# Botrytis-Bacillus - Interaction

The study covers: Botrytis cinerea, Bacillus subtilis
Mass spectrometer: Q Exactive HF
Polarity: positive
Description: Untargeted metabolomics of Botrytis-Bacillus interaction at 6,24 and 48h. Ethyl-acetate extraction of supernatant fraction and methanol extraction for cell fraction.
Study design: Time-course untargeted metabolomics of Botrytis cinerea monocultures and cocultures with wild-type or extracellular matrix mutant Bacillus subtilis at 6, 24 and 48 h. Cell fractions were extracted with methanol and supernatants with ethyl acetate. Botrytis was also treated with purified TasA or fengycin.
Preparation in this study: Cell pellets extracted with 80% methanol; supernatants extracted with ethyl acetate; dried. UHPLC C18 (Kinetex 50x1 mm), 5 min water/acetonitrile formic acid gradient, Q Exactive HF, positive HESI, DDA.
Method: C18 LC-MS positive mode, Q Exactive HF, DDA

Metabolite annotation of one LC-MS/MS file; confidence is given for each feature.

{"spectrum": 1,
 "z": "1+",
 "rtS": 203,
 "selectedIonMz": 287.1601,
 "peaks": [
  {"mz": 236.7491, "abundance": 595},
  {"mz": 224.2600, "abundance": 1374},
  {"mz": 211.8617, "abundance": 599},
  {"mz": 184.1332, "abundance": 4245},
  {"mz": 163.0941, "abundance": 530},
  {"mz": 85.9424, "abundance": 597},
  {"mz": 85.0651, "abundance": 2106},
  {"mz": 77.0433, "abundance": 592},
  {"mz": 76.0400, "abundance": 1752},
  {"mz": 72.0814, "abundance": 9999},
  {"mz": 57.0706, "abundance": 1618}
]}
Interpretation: Likely formula C13H22N2O5 ([M+H]+, ion C13H23N2O5+). Likely class: Carboxylic acids and derivatives. (p = 0.98).
Fragment ions: m/z 184.1332 C10H18NO2+ (C3H5NO3 lost); m/z 85.0651 C5H9O+; m/z 76.0400 C2H6NO2+; m/z 72.0814 C4H10N+; m/z 57.0706 C4H9+

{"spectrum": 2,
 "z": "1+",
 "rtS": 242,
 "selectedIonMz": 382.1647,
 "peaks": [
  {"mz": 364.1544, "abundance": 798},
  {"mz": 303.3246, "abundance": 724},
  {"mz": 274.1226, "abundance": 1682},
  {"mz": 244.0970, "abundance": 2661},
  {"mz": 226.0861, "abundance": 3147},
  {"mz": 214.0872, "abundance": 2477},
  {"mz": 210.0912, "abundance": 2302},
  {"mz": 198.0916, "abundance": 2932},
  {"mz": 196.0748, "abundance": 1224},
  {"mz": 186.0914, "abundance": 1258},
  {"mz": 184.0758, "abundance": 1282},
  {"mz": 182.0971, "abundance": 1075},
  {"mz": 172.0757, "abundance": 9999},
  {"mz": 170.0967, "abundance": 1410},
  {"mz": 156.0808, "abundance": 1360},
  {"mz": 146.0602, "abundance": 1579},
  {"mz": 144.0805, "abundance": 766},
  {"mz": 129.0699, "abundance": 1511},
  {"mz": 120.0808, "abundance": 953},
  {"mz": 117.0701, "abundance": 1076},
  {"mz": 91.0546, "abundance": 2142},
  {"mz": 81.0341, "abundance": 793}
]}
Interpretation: The ion is C22H24NO5+. (p = 0.95).
Fragment ions: m/z 364.1544 C22H22NO4+ (H2O lost); m/z 274.1226 C19H16NO+ (C3H8O4 lost); m/z 244.0970 C14H14NO3+ (C8H10O2 lost); m/z 226.0861 C14H12NO2+ (C8H12O3 lost); m/z 214.0872 C13H12NO2+ (C9H12O3 lost); m/z 210.0912 C14H12NO+ (C8H12O4 lost); m/z 198.0916 C13H12NO+ (C9H12O4 lost); m/z 186.0914 C12H12NO+ (C10H12O4 lost); m/z 184.0758 C12H10NO+ (C10H14O4 lost); m/z 182.0971 C13H12N+; m/z 172.0757 C11H10NO+; m/z 170.0967 C12H12N+; m/z 156.0808 C11H10N+; m/z 146.0602 C9H8NO+; m/z 144.0805 C10H10N+; m/z 129.0699 C10H9+; m/z 120.0808 C8H10N+; m/z 117.0701 C9H9+; m/z 91.0546 C7H7+; m/z 81.0341 C5H5O+

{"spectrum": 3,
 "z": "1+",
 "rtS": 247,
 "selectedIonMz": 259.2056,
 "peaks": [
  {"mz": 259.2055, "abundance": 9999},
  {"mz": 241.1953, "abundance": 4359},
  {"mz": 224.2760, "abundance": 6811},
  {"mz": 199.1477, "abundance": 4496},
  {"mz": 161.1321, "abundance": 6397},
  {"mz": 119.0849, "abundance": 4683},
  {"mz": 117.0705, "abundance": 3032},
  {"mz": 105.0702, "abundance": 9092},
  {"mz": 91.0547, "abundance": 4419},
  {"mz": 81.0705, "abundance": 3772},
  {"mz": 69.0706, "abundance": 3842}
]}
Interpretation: The ion is C18H27O+. Likely class: Fatty Acyls. (p = 0.99).
Candidates for C18H28O2 [M+H-H2O]+, with the chance of each: 0.38 7-(4-pentylphenyl)heptanoic acid, CCCCCc1ccc(CCCCCCC(=O)O)cc1; 0.62 not listed
Fragment ions: m/z 259.2055 C18H27O+ (precursor); m/z 241.1953 C18H25+ (H2O lost); m/z 199.1477 C15H19+ (C3H8O lost); m/z 161.1321 C12H17+ (C6H10O lost); m/z 119.0849 C9H11+ (C9H16O lost); m/z 117.0705 C9H9+ (C9H18O lost); m/z 105.0702 C8H9+ (C10H18O lost); m/z 91.0547 C7H7+ (C11H20O lost); m/z 81.0705 C6H9+ (C12H18O lost); m/z 69.0706 C5H9+ (C13H18O lost)

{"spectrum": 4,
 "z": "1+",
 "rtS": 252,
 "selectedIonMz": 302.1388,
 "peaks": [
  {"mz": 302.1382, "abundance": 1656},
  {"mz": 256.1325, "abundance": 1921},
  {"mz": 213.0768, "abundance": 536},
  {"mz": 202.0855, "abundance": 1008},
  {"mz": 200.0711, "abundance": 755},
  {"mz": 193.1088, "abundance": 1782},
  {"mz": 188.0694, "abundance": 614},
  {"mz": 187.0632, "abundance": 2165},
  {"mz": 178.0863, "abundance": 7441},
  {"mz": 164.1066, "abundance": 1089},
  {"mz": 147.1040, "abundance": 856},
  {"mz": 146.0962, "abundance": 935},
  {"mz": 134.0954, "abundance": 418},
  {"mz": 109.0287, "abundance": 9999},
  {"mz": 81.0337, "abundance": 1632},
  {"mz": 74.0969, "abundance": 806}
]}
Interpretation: Likely formula C17H19NO4 ([M+H]+, ion C17H20NO4+). (p = 0.94).
Fragment ions: m/z 302.1382 C17H20NO4+ (precursor); m/z 200.0711 C12H10NO2+ (C5H10O2 lost); m/z 187.0632 C11H9NO2+•; m/z 178.0863 C10H12NO2+ (C7H8O2 lost); m/z 164.1066 C10H14NO+ (C7H6O3 lost); m/z 146.0962 C10H12N+ (C7H8O4 lost); m/z 109.0287 C6H5O2+ (C11H15NO2 lost); m/z 81.0337 C5H5O+; m/z 74.0969 C4H12N+

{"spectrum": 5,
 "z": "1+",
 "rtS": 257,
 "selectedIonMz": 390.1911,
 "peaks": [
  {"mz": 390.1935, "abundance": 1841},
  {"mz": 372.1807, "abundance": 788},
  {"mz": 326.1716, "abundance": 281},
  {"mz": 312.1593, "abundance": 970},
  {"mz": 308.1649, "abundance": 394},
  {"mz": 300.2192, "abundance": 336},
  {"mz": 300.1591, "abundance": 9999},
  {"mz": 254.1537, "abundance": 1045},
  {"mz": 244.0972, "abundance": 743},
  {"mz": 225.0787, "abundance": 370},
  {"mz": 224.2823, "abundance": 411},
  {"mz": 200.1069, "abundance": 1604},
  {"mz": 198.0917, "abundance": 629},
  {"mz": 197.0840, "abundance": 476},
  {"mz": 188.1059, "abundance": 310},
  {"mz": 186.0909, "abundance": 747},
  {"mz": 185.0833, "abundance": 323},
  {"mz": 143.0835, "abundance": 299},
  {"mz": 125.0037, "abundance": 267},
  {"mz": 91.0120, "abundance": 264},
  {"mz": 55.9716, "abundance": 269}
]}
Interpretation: Likely formula C21H27NO6 ([M+H]+, ion C21H28NO6+). (p = 0.78).
Fragment ions: m/z 390.1935 C21H28NO6+ (precursor); m/z 372.1807 C21H26NO5+ (H2O lost); m/z 312.1593 C19H22NO3+ (C2H6O3 lost); m/z 300.1591 C18H22NO3+ (C3H6O3 lost); m/z 254.1537 C17H20NO+ (C4H8O5 lost); m/z 244.0972 C14H14NO3+ (C7H14O3 lost); m/z 200.1069 C13H14NO+ (C8H14O5 lost); m/z 198.0917 C13H12NO+ (C8H16O5 lost); m/z 186.0909 C12H12NO+

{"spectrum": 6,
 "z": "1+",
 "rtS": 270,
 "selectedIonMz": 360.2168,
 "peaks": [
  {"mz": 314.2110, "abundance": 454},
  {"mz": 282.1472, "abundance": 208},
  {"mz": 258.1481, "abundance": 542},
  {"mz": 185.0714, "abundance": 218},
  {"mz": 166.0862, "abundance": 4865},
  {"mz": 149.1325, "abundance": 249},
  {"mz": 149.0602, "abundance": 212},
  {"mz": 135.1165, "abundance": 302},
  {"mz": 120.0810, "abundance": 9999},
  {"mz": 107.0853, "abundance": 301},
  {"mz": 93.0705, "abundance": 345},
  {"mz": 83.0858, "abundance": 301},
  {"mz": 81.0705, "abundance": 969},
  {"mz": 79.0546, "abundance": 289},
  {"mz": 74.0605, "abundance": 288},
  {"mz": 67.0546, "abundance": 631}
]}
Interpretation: Level 3: related to FA 10:1 amide of phenylalanine, with +C2H2O (+42.0106 Da). Ion C21H30NO4+, neutral C21H29NO4.
Fragment ions: m/z 314.2110 C20H28NO2+ (CH2O2 lost); m/z 166.0862 C9H12NO2+ (C12H18O2 lost); m/z 149.0602 C9H9O2+; m/z 135.1165 C10H15+; m/z 120.0810 C8H10N+; m/z 107.0853 C8H11+; m/z 93.0705 C7H9+; m/z 83.0858 C6H11+; m/z 81.0705 C6H9+; m/z 79.0546 C6H7+; m/z 67.0546 C5H7+

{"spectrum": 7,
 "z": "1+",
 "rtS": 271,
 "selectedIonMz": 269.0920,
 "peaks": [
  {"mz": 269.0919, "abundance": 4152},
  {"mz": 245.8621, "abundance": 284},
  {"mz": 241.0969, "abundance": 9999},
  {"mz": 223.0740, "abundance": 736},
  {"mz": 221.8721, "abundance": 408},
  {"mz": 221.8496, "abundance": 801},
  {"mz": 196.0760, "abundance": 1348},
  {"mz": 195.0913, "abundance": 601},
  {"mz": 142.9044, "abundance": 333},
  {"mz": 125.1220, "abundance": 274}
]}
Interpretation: Likely formula C15H12N2O3 ([M+H]+, ion C15H13N2O3+). Likely class: Harmala alkaloids. (p = 0.95).
Candidates for C15H12N2O3 [M+H]+, with the chance of each: 0.14 CCC(=O)c1nc(C(=O)O)cc2c1[nH]c1ccccc12 (in silico); 0.11 1-acetyl-4-methyl-9H-pyrido[3,4-b]indole-3-carboxylic acid, CC(=O)c1nc(C(=O)O)c(C)c2c1[nH]c1ccccc12; 0.05 CC(=O)c1nc(C(=O)O)cc2c3ccccc3n(C)c12 (in silico); 0.70 not listed
Fragment ions: m/z 269.0919 C15H13N2O3+ (precursor); m/z 241.0969 C14H13N2O2+ (CO lost); m/z 196.0760 C13H10NO+ (C2H3NO2 lost); m/z 195.0913 C13H11N2+ (C2H2O3 lost)
